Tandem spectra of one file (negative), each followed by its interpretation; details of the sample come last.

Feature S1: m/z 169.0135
97.028 <100> C5H5O2- (C2O3 lost)
169.014 <78> precursor
65.003 <27> C4HO-
153.992 <26>
141.093 <20>
154.025 <20>
125.997 <20>
141.020 <20>
125.098 <19>
69.034 <16> C4H5O- (C3O4 lost)
125.024 <16> C6H5O3- (CO2 lost)
125.061 <15>
139.003 <12>
99.009 <12> C4H3O3- (C3H2O2 lost)
84.021 <10>
137.025 <10>
96.994 <9>
85.029 <8> C4H5O2- (C3O3 lost)
71.013 <8> C3H3O2- (C4H2O3 lost)
81.034 <8> C5H5O- (C2O4 lost)
Which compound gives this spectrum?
Composition C7H5O5-; not identified further. Confidence 0.91. Observed at 0.2 min. Energy setting: 40.

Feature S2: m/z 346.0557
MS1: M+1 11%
78.958 <100> O3P-
346.056 <70> precursor
96.968 <29> H2O4P-
134.046 <19> C5H4N5-
150.979 <4> C3H4O5P-
211.001 <3> C6H4N4O3P-
Identity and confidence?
C10H14N5O7P, seen as [M-H]-. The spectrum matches adenosine 5'-monophosphate, Nc1ncnc2c1ncn2C1OC(COP(=O)(O)O)C(O)C1O (MSI level 2). Ambiguous: 3'-AMP (Nc1ncnc2c1ncn2C1OC(CO)C(OP(=O)(O)O)C1O) fits too. Observed at 1.4 min. Energy setting: 40.

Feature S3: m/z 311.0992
191.019 <100> C6H7O7-
111.007 <89> C5H3O3-
216.859 <50>
87.008 <26> C3H3O3-
85.029 <18> C4H5O2-
174.957 <15>
300.998 <15>
248.968 <14>
59.013 <13> C2H3O2-
146.961 <10>
89.024 <10> C3H5O3-
243.065 <9>
129.020 <8>
309.350 <7>
95.013 <7> C5H3O2-
204.977 <7>
71.013 <7> C3H3O2-
216.837 <6>
110.025 <5>
96.960 <5>
What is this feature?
Composition C11H19O10-; not identified further. Confidence 0.96. Observed at 2.0 min. Energy setting: 40.

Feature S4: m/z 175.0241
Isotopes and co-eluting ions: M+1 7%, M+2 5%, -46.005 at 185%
115.003 <100> C4H3O4- (C2H4O2 lost)
87.008 <76> C3H3O3- (C3H4O3 lost)
175.024 <68> precursor
71.013 <36> C3H3O2-
59.013 <32> C2H3O2-
75.008 <30> C2H3O3-
99.008 <29> C4H3O3- (C2H4O3 lost)
72.992 <29> C2HO3-
127.004 <23>
117.019 <22> C4H5O4- (C2H2O2 lost)
113.025 <22>
85.029 <20> C4H5O2- (C2H2O4 lost)
73.029 <20> C3H5O2-
129.019 <12>
157.015 <11>
101.024 <10> C4H5O3- (C2H2O3 lost)
145.014 <9>
139.004 <8>
68.997 <8> C3HO2-
55.018 <7> C3H3O-
89.024 <6> C3H5O3- (C3H2O3 lost)
113.017 <6>
Which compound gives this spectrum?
Composition C6H7O6-; not identified further. Confidence 1.00. Observed at 0.1 min. Energy setting: 40.

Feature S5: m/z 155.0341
155.034 <100> precursor
127.003 <70> C5H3O4- (C2H4 lost)
84.021 <68>
137.096 <48>
83.013 <42> C4H3O2- (C3H4O2 lost)
111.044 <41> C6H7O2- (CO2 lost)
85.028 <40> C4H5O2- (C3H2O2 lost)
55.018 <39> C3H3O-
123.009 <30>
83.050 <29> C5H7O- (C2O3 lost)
71.013 <28> C3H3O2- (C4H4O2 lost)
99.009 <25> C4H3O3- (C3H4O lost)
95.014 <24> C5H3O2- (C2H4O2 lost)
113.024 <23> C5H5O3- (C2H2O lost)
127.041 <22>
111.009 <22> C5H3O3- (C2H4O lost)
127.113 <21>
137.025 <21>
111.082 <20>
140.012 <17>
99.045 <17> C5H7O2- (C2O2 lost)
57.034 <14> C3H5O- (C4H2O3 lost)
What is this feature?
Composition C7H7O4-; not identified further. Confidence 0.91. Observed at 0.2 min. Energy setting: 40.

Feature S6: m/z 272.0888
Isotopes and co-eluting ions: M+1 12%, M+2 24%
143.045 <100> C5H7N2O3-
128.034 <61> C5H6NO3-
272.089 <38> precursor
99.055 <21> C4H7N2O-
254.079 <19>
210.088 <17>
74.024 <13> C2H4NO2-
179.046 <13> C8H7N2O3- (C2H7NO3 lost)
58.029 <9> C2H4NO-
86.024 <8> C3H4NO2-
146.045 <8> C5H8NO4-
87.056 <5> C3H7N2O-
135.057 <4>
185.060 <3>
145.063 <3>
101.072 <3>
166.099 <3>
123.057 <3>
112.040 <3>
167.047 <3>
141.067 <3>
97.041 <2>
What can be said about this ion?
Composition C10H14N3O6-; not identified further. Confidence 1.00. Observed at 1.4 min. Energy setting: 40.

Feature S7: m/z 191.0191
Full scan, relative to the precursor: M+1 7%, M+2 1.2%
111.008 <100> C5H3O3- (CH4O4 lost)
87.008 <35> C3H3O3-
191.019 <29> precursor
85.028 <23> C4H5O2-
129.018 <7> C5H5O4- (CH2O3 lost)
173.008 <7> C6H5O6- (H2O lost)
57.033 <4> C3H5O-
Identity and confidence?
C6H8O7, seen as [M-H]-. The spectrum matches Citric acid, C(=O)(O)CC(O)(CC(=O)O)C(=O)O (MSI level 2). A positional isomer or stereoisomer could give the same spectrum. Observed at 1.5 min. Energy setting: 40.

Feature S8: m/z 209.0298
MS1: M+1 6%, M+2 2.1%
85.028 <100> C4H5O2-
209.030 <60> precursor
191.019 <41> C6H7O7- (H2O lost)
71.013 <19> C3H3O2-
59.013 <15> C2H3O2- acetate or sugar cross-ring ion
129.018 <13> C5H5O4- (CH4O4 lost)
133.013 <13> C4H5O5- from *C(O)C(O)C(O)C(=O)O
57.033 <12> C3H5O-
89.023 <10> C3H5O3-
191.054 <5>
147.029 <5> C5H7O5- (CH2O3 lost)
87.008 <5> C3H3O3-
111.008 <5>
72.992 <5> C2HO3-
75.008 <4> C2H3O3-
83.013 <3> C4H3O2-
173.008 <3>
131.034 <3>
103.003 <3> C3H3O4-
84.021 <3>
101.023 <2> C4H5O3-
115.003 <2> C4H3O4- (C2H6O4 lost)
What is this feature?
[M-H]- of Mucic acid (C6H10O8); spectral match. O=C(O)C(O)C(O)C(O)C(O)C(=O)O Regioisomers cannot be ruled out by MS2. Observed at 1.3 min. Energy setting: 40.

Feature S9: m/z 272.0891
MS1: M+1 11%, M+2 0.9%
143.045 <100> C5H7N2O3-
128.034 <58> C5H6NO3-
272.089 <41> precursor
99.055 <20> C4H7N2O-
210.088 <19> C9H12N3O3- (CH2O3 lost)
254.078 <19>
179.046 <15> C8H7N2O3- (C2H7NO3 lost)
74.024 <14> C2H4NO2-
58.029 <9> C2H4NO-
86.024 <8> C3H4NO2-
146.045 <7> C5H8NO4-
185.056 <4> C7H9N2O4- (C3H5NO2 lost)
166.097 <4>
87.055 <3>
145.061 <3>
97.039 <3>
167.045 <3>
135.055 <2>
102.055 <2>
112.039 <2>
153.066 <2>
Identity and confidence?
Composition C10H14N3O6-; not identified further. Confidence 1.00. Observed at 2.0 min. Energy setting: 40.

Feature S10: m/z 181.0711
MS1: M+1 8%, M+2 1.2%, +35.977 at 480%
181.071 <100> precursor
101.023 <50> C4H5O3- (C2H8O3 lost)
71.013 <41> C3H3O2-
89.023 <40> C3H5O3- (C3H8O3 lost)
59.013 <39> C2H3O2-
163.061 <15> C6H11O5- (H2O lost)
119.034 <10> C4H7O4- (C2H6O2 lost)
85.028 <10> C4H5O2- (C2H8O4 lost)
73.028 <9> C3H5O2-
113.023 <5> C5H5O3- (CH8O3 lost)
131.034 <5> C5H7O4- (CH6O2 lost)
83.013 <4> C4H3O2- (C2H10O4 lost)
149.045 <3> C5H9O5- (CH4O lost)
55.018 <3> C3H3O-
97.028 <3> C5H5O2- (CH8O4 lost)
57.033 <2> C3H5O-
115.039 <2> C5H7O3- (CH6O3 lost)
96.969 <2>
87.008 <2> C3H3O3- (C3H10O3 lost)
161.045 <1>
58.005 <1>
145.061 <1>
Annotation?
[M-H]- of C6H14O6. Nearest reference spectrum Mannitol, OC(C(O)CO)C(O)C(O)CO; the fit is partial, so an isomer is as likely. A positional isomer or stereoisomer could give the same spectrum. Observed at 1.3 min. Energy setting: 40.

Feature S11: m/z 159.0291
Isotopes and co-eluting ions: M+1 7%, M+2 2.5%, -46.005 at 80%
159.029 <100> precursor
99.008 <74> C4H3O3- (C2H4O2 lost)
73.028 <45> C3H5O2- (C3H2O3 lost)
129.018 <36> C5H5O4- (CH2O lost)
97.028 <29> C5H5O2- (CH2O3 lost)
101.023 <28> C4H5O3- (C2H2O2 lost)
111.008 <27> C5H3O3- (CH4O2 lost)
71.013 <23> C3H3O2- (C3H4O3 lost)
85.028 <22> C4H5O2- (C2H2O3 lost)
87.008 <22> C3H3O3- (C3H4O2 lost)
59.013 <17> C2H3O2-
113.023 <17> C5H5O3- (CH2O2 lost)
72.992 <14> C2HO3- (C4H6O2 lost)
68.997 <12> C3HO2- (C3H6O3 lost)
69.034 <12> C4H5O- (C2H2O4 lost)
141.020 <10>
75.008 <8> C2H3O3- (C4H4O2 lost)
57.034 <7> C3H5O-
115.004 <7> C4H3O4- (C2H4O lost)
83.013 <5> C4H3O2- (C2H4O3 lost)
131.035 <5>
97.065 <5>
What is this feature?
Composition C6H7O5-; not identified further. Confidence 0.92. Observed at 0.1 min. Energy setting: 40.

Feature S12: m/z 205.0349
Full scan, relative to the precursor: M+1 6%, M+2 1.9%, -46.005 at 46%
125.023 <100> C6H5O3- (CH4O4 lost)
205.035 <32> precursor
87.008 <28> C3H3O3-
101.023 <16> C4H5O3-
99.044 <13> C5H7O2-
71.049 <12> C4H7O-
187.024 <8> C7H7O6- (H2O lost)
161.003 <4>
81.033 <4> C5H5O-
143.034 <4> C6H7O4- (CH2O3 lost)
176.895 <3>
136.985 <3>
117.013 <3>
Annotation?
[M-H]- of 2-methylcitrate (C7H10O7); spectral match. OC(=O)C(C)C(O)(CC(=O)O)C(=O)O. Observed at 2.0 min. Energy setting: 40.

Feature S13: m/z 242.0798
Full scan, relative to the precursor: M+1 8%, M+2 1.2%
242.080 <100> precursor
78.958 <84> O3P-
168.042 <52> C4H11NO4P- (C3H6O2 lost)
152.995 <17> C3H6O5P- (C4H11NO lost)
171.005 <4> C3H8O6P- (C4H9N lost)
96.968 <2>
216.193 <2>
What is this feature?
Composition C7H17NO6P-; not identified further. Confidence 1.00. Observed at 1.3 min. Energy setting: 40.

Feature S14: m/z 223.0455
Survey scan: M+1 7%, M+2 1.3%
223.046 <100> precursor
129.018 <41> C5H5O4- (C2H6O4 lost)
125.023 <36> C6H5O3- (CH6O5 lost)
205.035 <25>
147.029 <18> C5H7O5- (C2H4O3 lost)
72.992 <15> C2HO3-
85.028 <13> C4H5O2-
99.008 <10> C4H3O3-
81.033 <8> C5H5O-
143.034 <5> C6H7O4- (CH4O4 lost)
113.023 <4> C5H5O3-
117.018 <3> C4H5O4-
75.008 <3> C2H3O3-
215.978 <2>
87.008 <2> C3H3O3-
59.013 <2> C2H3O2-
161.045 <2> C6H9O5- (CH2O3 lost)
71.013 <2> C3H3O2-
57.033 <1>
169.013 <1>
55.018 <1>
131.034 <1>
Which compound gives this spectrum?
Ion C7H11O8-, likely [M-H]- of C7H12O8; structure open. Likely class: Hydroxy acids and derivatives. Confidence 1.00. Observed at 1.3 min. Energy setting: 40.
Possible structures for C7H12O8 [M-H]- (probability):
2,3,4,5-tetrahydroxyheptanedioic acid, O=C(O)CC(O)C(O)C(O)C(O)C(=O)O, p=13%
2,3,4,6-tetrahydroxyheptanedioic acid, O=C(O)C(O)CC(O)C(O)C(O)C(=O)O (in silico), p=12%
3-(1,2-dihydroxyethyl)-2,4-dihydroxypentanedioic acid, O=C(O)C(O)C(C(O)CO)C(O)C(=O)O, p=5%
2,3,4,5-tetrahydroxy-5-(3-hydroxyoxiran-2-yl)pentanoic acid, O=C(O)C(O)C(O)C(O)C(O)C1OC1O, p=4%
none of these, p=66%

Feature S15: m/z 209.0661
85.028 <100> C4H5O2-
209.066 <77> precursor
191.019 <35>
129.018 <27> C5H5O4- (C2H8O3 lost)
59.013 <20> C2H3O2-
71.013 <18> C3H3O2-
57.033 <18> C3H5O-
87.008 <15> C3H3O3-
133.013 <11> C4H5O5- (C3H8O2 lost)
89.023 <10> C3H5O3-
191.054 <6> C7H11O6- (H2O lost)
111.008 <6> C5H3O3- (C2H10O4 lost)
159.029 <6> C6H7O5- (CH6O2 lost)
147.029 <5> C5H7O5- (C2H6O2 lost)
72.992 <5> C2HO3-
75.008 <4> C2H3O3-
83.013 <4>
84.020 <3>
173.009 <3>
131.034 <3>
99.008 <3>
55.018 <3>
Best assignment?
Composition C7H13O7-; not identified further. Confidence 1.00. Observed at 1.3 min. Energy setting: 40.

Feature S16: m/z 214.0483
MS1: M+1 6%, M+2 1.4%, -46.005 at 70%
214.048 <100> precursor
140.011 <84> C2H7NO4P- (C3H6O2 lost)
78.958 <80> O3P-
152.995 <23> C3H6O5P- (C2H7NO lost)
171.006 <2>
Identity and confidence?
Composition C5H13NO6P-; not identified further. Likely class: Glycerophospholipids. Confidence 1.00. Observed at 1.3 min. Energy setting: 40.

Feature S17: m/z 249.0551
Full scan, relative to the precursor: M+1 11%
128.034 <100> C5H6NO3-
171.076 <50> C7H11N2O3- (CH2O2S lost)
191.019 <40>
111.008 <34> C5H3O3-
192.928 <26>
112.984 <20>
220.926 <19>
180.914 <16>
249.058 <14>
174.919 <14>
152.918 <13>
120.012 <13> C3H6NO2S-
127.087 <12> C6H11N2O-
87.008 <10> C3H3O3-
231.046 <10>
86.024 <8> C3H4NO2-
85.029 <7> C4H5O2-
202.916 <6>
71.013 <6> C3H3O2-
153.067 <6>
243.756 <5>
114.097 <5>
Annotation?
Ion C8H13N2O5S-, likely [M-H]- of C8H14N2O5S; structure open. Confidence 0.99. Observed at 2.0 min. Energy setting: 40.
Possible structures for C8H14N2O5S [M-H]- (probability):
gamma-Glutamylcysteine, NC(CCC(=O)NC(CS)C(=O)O)C(=O)O, p=24%
none of these, p=76%

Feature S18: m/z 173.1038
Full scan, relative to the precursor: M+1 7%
131.081 <100> C5H11N2O2- (CH2N2 lost)
173.104 <14> precursor
156.077 <5> C6H10N3O2- (NH3 lost)
Annotation?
Composition C6H13N4O2-; not identified further. Confidence 1.00. Observed at 1.2 min. Energy setting: 40.

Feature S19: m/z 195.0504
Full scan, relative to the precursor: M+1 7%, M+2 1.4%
195.051 <100> precursor
75.008 <47> C2H3O3-
129.018 <27> C5H5O4- (CH6O3 lost)
59.013 <11> C2H3O2-
99.008 <11> C4H3O3- (C2H8O4 lost)
87.008 <9> C3H3O3-
177.040 <8> C6H9O6- (H2O lost)
159.029 <6> C6H7O5- (2 H2O lost)
89.023 <6> C3H5O3-
71.013 <5> C3H3O2-
105.018 <5>
72.992 <4> C2HO3-
85.028 <3> C4H5O2-
57.033 <3> C3H5O-
147.029 <3>
101.024 <2> C4H5O3- (C2H6O4 lost)
141.020 <1>
111.009 <1>
160.843 <1>
Which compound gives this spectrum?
[M-H]- of C6H12O7. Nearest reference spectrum Gluconic acid, O=C(O)C(O)C(O)C(O)C(O)CO; the fit is partial, so an isomer is as likely. No standard was run, so an isomer is possible. Observed at 1.3 min. Energy setting: 40.

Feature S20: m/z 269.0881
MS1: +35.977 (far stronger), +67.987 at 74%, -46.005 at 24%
195.050 <100> C6H11O7- (C3H6O2 lost)
89.023 <46> C3H5O3-
59.013 <41> C2H3O2-
71.013 <26> C3H3O2-
78.958 <25>
101.023 <24> C4H5O3-
75.008 <21> C2H3O3-
179.055 <16> C6H11O6- (C3H6O3 lost)
149.045 <15> C5H9O5-
119.034 <15> C4H7O4-
129.019 <15> C5H5O4-
113.024 <11> C5H5O3-
131.035 <8>
85.029 <8> C4H5O2-
251.080 <6>
96.969 <6>
99.008 <5> C4H3O3-
193.036 <5>
159.031 <4>
87.008 <4>
73.029 <4>
168.044 <3>
Best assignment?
Composition C9H17O9-; not identified further. Confidence 0.90. Observed at 1.3 min. Energy setting: 40.

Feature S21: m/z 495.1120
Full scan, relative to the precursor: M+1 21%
152.995 <100> C3H6O5P-
78.958 <32> O3P-
495.112 <26> precursor
171.006 <10> C3H8O6P-
150.979 <7> C3H4O5P-
315.053 <5>
96.969 <3>
300.976 <3>
301.009 <3>
152.975 <2>
Which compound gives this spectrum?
Ion C15H28O16P-, likely [M-H]- of C15H29O16P; structure open. Confidence 0.96. Observed at 1.3 min. Energy setting: 40.

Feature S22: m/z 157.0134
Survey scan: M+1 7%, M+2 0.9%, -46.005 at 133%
127.003 <100> C5H3O4- (CH2O lost)
157.013 <86> precursor
139.003 <50>
111.008 <44> C5H3O3- (CH2O2 lost)
87.008 <42> C3H3O3- (C3H2O2 lost)
71.013 <36> C3H3O2- (C3H2O3 lost)
99.008 <35> C4H3O3- (C2H2O2 lost)
68.997 <33> C3HO2- (C3H4O3 lost)
85.028 <31> C4H5O2- (C2O3 lost)
129.019 <23> C5H5O4- (CO lost)
115.004 <17>
57.034 <17> C3H5O- (C3O4 lost)
59.013 <16> C2H3O2- (C4H2O3 lost)
69.034 <16> C4H5O- (C2O4 lost)
96.993 <16> C4HO3- (C2H4O2 lost)
113.024 <15> C5H5O3- (CO2 lost)
83.014 <14> C4H3O2- (C2H2O3 lost)
73.029 <12> C3H5O2- (C3O3 lost)
113.097 <9>
113.061 <9>
95.013 <9> C5H3O2- (CH2O3 lost)
95.050 <8>
Annotation?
Composition C6H5O5-; not identified further. Confidence 0.92. Observed at 0.1 min. Energy setting: 40.

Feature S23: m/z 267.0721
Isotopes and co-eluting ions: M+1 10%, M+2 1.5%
267.072 <100> precursor
113.023 <24> C5H5O3-
85.028 <16> C4H5O2-
71.013 <15> C3H3O2-
59.013 <12> C2H3O2-
89.023 <7> C3H5O3-
75.007 <7> C2H3O3-
87.007 <6> C3H3O3-
99.007 <5> C4H3O3-
249.061 <3> C9H13O8- (H2O lost)
95.013 <3> C5H3O2-
57.033 <3> C3H5O-
103.002 <2> C3H3O4-
117.018 <2> C4H5O4-
72.992 <2> C2HO3-
129.020 <1>
175.026 <1>
115.004 <1> C4H3O4-
207.053 <1>
131.035 <1>
101.024 <1>
91.040 <1>
Annotation?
Ion C9H15O9-, likely [M-H]- of C9H16O9; structure open. Confidence 0.99. Observed at 1.4 min. Energy setting: 40.
Possible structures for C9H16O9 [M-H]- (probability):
O=C(O)C1OC(OCC(O)CO)C(O)C(O)C1O (in silico), p=6%
O=C(O)C1OC(C(O)C(O)CO)C(O)C(O)C1O, p=5%
O=C(O)C1OC(OC(CO)CO)C(O)C(O)C1O (in silico), p=4%
none of these, p=85%

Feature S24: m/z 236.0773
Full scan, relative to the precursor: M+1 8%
116.034 <100> C4H6NO3-
74.024 <55> C2H4NO2-
236.077 <35> precursor
140.034 <10> C6H6NO3- (C2H8O4 lost)
98.024 <9> C4H4NO2-
126.055 <6> C6H8NO2-
59.013 <5> C2H3O2-
146.045 <4> C5H8NO4- (C3H6O3 lost)
72.044 <3>
70.029 <3>
What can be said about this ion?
Ion C8H14NO7-, likely [M-H]- of C8H15NO7; structure open. Confidence 0.99. Observed at 1.4 min. Energy setting: 40.
Possible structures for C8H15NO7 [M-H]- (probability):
N-acetyl-glucosaminic acid, CC(=O)NC(C(=O)O)C(O)C(O)C(O)CO, p=37%
NC(C(=O)O)C1OC(CO)C(O)C(O)C1O, p=7%
O=C(O)CNC1OC(CO)C(O)C(O)C1O, p=7%
none of these, p=49%

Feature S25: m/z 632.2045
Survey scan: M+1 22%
128.034 <100> C5H6NO3-
300.984 <11>
503.161 <8>
89.024 <2>
Annotation?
Formula C23H39NO19 ([M-H]-), rings plus double bonds: 5. No structure assigned. Observed at 1.4 min. Energy setting: 40.

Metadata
Source: Triticum aestivum
MS platform: Thermo Q Exactive HF-X Orbitrap
Preparation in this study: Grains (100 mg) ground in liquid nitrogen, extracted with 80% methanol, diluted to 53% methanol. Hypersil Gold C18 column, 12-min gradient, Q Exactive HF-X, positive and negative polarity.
Sample metadata: material: grain; method: negative polarity, C18; strain: Zhengmai 7698; extract: 80% methanol; sample source: wheat grains
Project: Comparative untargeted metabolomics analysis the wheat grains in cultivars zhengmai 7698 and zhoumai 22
